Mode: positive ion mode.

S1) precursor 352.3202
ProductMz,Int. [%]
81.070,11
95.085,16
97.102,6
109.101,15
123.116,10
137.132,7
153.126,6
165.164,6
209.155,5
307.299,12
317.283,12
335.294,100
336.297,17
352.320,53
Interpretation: The ion is C22H42NO2+. (p = 0.99). Retention time: 9.8 min.

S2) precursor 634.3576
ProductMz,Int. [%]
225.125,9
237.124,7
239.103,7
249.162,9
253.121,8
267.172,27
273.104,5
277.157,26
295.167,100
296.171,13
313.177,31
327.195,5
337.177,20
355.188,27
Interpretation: Likely formula C34H48O10 ([M+NH4]+, ion C34H52NO10+). (p = 0.92). Retention time: 8.8 min.

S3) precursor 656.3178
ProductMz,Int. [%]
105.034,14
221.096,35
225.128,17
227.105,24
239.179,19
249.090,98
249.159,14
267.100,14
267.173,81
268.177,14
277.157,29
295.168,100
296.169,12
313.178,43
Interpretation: Unknown. Retention time: 10.4 min.

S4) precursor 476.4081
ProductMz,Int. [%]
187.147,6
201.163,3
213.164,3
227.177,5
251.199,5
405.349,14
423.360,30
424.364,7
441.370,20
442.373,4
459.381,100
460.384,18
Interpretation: The ion is C30H54NO3+. (p = 1.00). Retention time: 9.6 min.

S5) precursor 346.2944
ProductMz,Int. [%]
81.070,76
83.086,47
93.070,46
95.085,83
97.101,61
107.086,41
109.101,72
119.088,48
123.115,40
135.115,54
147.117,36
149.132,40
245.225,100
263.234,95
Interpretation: Main product ions: 245.225 C18H29+, 109.101 C8H13+, 95.085 C7H11+, 81.070 C6H9+. Likely formula C19H36O4 ([M+NH4]+, ion C19H40NO4+). (p = 0.94). Retention time: 10.3 min.

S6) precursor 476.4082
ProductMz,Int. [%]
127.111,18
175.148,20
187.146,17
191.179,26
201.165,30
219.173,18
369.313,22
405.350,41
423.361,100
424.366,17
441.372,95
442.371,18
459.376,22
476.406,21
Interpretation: Likely formula C30H50O3 ([M+NH4]+, ion C30H54NO3+). (p = 0.99). Retention time: 10.3 min.

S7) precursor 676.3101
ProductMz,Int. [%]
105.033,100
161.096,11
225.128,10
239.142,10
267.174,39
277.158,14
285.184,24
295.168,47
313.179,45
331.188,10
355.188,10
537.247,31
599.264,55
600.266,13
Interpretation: The ion is C38H46NO10+. (p = 0.97). Retention time: 10.5 min.

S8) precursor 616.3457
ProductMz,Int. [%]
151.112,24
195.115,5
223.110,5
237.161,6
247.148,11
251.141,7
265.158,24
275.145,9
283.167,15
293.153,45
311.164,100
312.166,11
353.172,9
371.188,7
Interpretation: Likely formula C34H46O9 ([M+NH4]+, ion C34H50NO9+). Class: Prenol lipids. (p = 0.97). Retention time: 10.3 min.

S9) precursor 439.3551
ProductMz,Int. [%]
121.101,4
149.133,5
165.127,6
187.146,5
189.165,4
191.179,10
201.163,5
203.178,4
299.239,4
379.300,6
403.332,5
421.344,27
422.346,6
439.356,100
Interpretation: Assigned ions: 421.344 C30H45O+, 403.332 C30H43+, 203.178 C15H23+, 201.163 C15H21+, 187.146 C14H19+, 165.127 C11H17O+. The ion is C30H47O2+. (p = 1.00). Retention time: 10.4 min.

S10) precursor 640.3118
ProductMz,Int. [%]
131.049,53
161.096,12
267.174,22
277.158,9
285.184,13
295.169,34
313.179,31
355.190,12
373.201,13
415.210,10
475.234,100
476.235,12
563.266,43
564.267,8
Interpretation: The ion is C35H46NO10+. (p = 0.99). Retention time: 8.8 min.

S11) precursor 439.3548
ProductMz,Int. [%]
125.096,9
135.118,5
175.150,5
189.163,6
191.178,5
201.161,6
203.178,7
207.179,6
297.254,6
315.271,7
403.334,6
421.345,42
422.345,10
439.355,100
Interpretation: The ion is C30H47O2+. (p = 1.00). Retention time: 9.8 min.

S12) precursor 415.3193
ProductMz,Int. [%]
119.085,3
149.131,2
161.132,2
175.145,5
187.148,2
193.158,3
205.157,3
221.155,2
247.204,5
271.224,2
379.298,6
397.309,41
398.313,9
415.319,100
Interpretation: Peaks explained: 397.309 C27H41O2+, 379.298 C27H39O+, 247.204 C17H27O+, 205.157 C14H21O+, 193.158 C13H21O+, 119.085 C9H11+. The ion is C27H43O3+. (p = 1.00). Retention time: 8.9 min.

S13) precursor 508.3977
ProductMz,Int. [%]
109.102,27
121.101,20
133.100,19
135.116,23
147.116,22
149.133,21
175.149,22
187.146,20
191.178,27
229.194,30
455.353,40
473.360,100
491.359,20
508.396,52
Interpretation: Likely formula C30H50O5 ([M+NH4]+, ion C30H54NO5+). (p = 0.96). Retention time: 9.7 min.

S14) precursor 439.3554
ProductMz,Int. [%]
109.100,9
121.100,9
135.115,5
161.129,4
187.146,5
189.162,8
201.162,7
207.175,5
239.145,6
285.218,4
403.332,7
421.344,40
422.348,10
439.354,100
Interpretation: The ion is C30H47O2+. (p = 0.99). Retention time: 9.0 min.

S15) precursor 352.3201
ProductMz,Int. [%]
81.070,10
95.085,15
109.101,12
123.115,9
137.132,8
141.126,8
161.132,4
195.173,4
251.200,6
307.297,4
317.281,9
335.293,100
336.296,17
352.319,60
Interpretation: Main product ions: 335.293 C22H39O2+, 109.101 C8H13+, 95.085 C7H11+, 81.070 C6H9+. The ion is C22H42NO2+. (p = 0.99). Retention time: 9.7 min.

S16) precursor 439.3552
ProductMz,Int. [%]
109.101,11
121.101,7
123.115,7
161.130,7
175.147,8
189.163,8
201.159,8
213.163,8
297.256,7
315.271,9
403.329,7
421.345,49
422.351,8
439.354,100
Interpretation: Peaks explained: 421.345 C30H45O+, 213.163 C16H21+, 175.147 C13H19+, 109.101 C8H13+. The ion is C30H47O2+. Class: Prenol lipids. (p = 1.00). Retention time: 9.6 min.

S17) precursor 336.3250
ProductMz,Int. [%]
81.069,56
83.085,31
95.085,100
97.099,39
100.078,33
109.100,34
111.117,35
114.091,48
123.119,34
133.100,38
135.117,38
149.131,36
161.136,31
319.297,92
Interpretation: Likely formula C22H41NO ([M+H]+, ion C22H42NO+). (p = 0.91). Retention time: 9.5 min.

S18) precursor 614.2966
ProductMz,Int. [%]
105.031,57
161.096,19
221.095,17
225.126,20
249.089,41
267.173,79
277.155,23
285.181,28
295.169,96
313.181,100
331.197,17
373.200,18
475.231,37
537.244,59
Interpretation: Fragments: 537.244 C31H37O8+, 267.173 C19H23O+, 249.089 C17H13O2+. The ion is C33H44NO10+. (p = 0.92). Retention time: 8.9 min.

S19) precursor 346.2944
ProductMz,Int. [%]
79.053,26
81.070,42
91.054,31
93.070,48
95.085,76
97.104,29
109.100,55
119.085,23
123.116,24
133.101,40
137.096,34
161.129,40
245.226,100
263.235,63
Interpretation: Likely formula C19H36O4 ([M+NH4]+, ion C19H40NO4+). (p = 0.94). Retention time: 10.3 min.

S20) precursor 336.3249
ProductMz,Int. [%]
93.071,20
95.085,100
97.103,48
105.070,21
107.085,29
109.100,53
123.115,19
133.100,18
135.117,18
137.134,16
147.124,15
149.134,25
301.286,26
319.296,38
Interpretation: Likely formula C22H41NO ([M+H]+, ion C22H42NO+). (p = 0.91). Retention time: 9.5 min.

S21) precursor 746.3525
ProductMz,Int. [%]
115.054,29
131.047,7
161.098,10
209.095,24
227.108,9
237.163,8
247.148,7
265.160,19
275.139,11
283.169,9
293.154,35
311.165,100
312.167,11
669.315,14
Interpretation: Fragments: 669.315 C38H43F2N6OS+, 161.098 C8H17OS+. C39H47F3N9OS+ fits the precursor and fragments; [M+H]+ of C39H46F3N9OS. Structure not assigned. Retention time: 9.9 min.

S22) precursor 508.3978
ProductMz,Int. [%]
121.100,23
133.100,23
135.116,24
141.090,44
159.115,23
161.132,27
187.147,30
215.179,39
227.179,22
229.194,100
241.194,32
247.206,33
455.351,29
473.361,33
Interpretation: Likely formula C30H50O5 ([M+NH4]+, ion C30H54NO5+). (p = 0.95). Retention time: 10.5 min.

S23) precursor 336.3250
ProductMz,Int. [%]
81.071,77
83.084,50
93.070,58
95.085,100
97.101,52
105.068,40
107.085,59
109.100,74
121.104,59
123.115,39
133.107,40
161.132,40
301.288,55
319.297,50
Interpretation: Peaks explained: 109.100 C8H13+, 107.085 C8H11+, 95.085 C7H11+. The ion is C22H42NO+. (p = 0.94). Retention time: 9.5 min.

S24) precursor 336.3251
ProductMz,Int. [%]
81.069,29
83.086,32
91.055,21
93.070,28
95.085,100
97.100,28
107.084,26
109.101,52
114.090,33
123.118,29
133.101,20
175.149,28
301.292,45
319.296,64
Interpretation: Peaks explained: 319.296 C22H39O+, 109.101 C8H13+, 95.085 C7H11+. The ion is C22H42NO+. (p = 0.95). Retention time: 9.5 min.

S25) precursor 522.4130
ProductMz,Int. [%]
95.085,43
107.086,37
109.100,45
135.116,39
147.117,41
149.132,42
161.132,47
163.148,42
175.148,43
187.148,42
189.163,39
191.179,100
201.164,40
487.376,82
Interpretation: Likely formula C31H52O5 ([M+NH4]+, ion C31H56NO5+). (p = 1.00). Retention time: 10.4 min.

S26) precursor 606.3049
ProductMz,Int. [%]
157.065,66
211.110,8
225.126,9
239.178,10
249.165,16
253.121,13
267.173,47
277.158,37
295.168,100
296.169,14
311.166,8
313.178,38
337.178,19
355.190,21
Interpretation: Peaks explained: 313.178 C20H25O3+, 295.168 C20H23O2+, 267.173 C19H23O+, 157.065 C11H9O+. The ion is C35H44NO8+. (p = 0.95). Retention time: 10.2 min.

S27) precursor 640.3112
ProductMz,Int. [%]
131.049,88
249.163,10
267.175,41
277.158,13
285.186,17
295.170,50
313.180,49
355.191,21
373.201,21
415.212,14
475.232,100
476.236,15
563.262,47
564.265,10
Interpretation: Assigned ions: 563.262 C33H39O8+, 277.158 C20H21O+, 131.049 C9H7O+. The ion is C35H46NO10+. (p = 0.99). Retention time: 9.0 min.

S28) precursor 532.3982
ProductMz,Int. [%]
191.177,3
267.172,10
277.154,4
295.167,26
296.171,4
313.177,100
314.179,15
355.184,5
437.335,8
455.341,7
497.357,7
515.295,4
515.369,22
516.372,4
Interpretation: Not annotated. Retention time: 10.1 min.

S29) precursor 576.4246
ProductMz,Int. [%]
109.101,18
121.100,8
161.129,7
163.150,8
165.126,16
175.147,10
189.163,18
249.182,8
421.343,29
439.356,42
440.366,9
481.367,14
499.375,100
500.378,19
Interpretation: Likely formula C34H54O6 ([M+NH4]+, ion C34H58NO6+). (p = 0.95). Retention time: 10.5 min.

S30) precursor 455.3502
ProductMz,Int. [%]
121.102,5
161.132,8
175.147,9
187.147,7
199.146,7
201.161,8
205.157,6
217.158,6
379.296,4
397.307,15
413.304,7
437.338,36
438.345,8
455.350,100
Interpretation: The ion is C30H47O3+. (p = 0.99). Retention time: 9.0 min.

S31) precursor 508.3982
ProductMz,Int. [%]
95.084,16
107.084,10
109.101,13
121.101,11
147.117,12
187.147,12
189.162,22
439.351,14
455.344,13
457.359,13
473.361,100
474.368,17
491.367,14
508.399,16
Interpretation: Likely formula C30H50O5 ([M+NH4]+, ion C30H54NO5+). (p = 0.97). Retention time: 8.8 min.

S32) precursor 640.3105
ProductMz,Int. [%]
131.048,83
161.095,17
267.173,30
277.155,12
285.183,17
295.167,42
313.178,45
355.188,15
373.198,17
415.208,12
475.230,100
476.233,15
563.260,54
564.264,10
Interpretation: Likely formula C35H42O10 ([M+NH4]+, ion C35H46NO10+). (p = 0.99). Retention time: 8.7 min.

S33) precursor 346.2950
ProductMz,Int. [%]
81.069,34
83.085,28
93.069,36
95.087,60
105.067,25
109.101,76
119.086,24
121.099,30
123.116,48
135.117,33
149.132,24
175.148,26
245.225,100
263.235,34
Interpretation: Likely formula C19H36O4 ([M+NH4]+, ion C19H40NO4+). (p = 0.93). Retention time: 10.2 min.

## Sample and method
Source: Euphorbia abdelkuri
Acquired on: maXis
Study design: Pooled ethyl acetate extracts of 43 Euphorbia species from a botanical garden greenhouse were profiled by LC-MS/MS to compare specialized metabolite diversity across species and subgeneric clades. The design is a species survey with one pooled extract per species.
Preparation in this study: Frozen whole plants ground, extracted with ethyl acetate then acetonitrile under sonication, redissolved at 10 mg/ml in methanol/acetonitrile 3:7 with ammonium formate; qTOF maXis II, ESI positive, reverse phase C18.
Sample metadata: method: LC-MS/MS reverse phase C18, ESI positive, qTOF maXis II; material: whole plant, pooled specimens; setting: botanical garden greenhouse; extract: ethyl acetate then acetonitrile
Study: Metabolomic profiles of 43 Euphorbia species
Keywords: Euphorbia, LC-MS
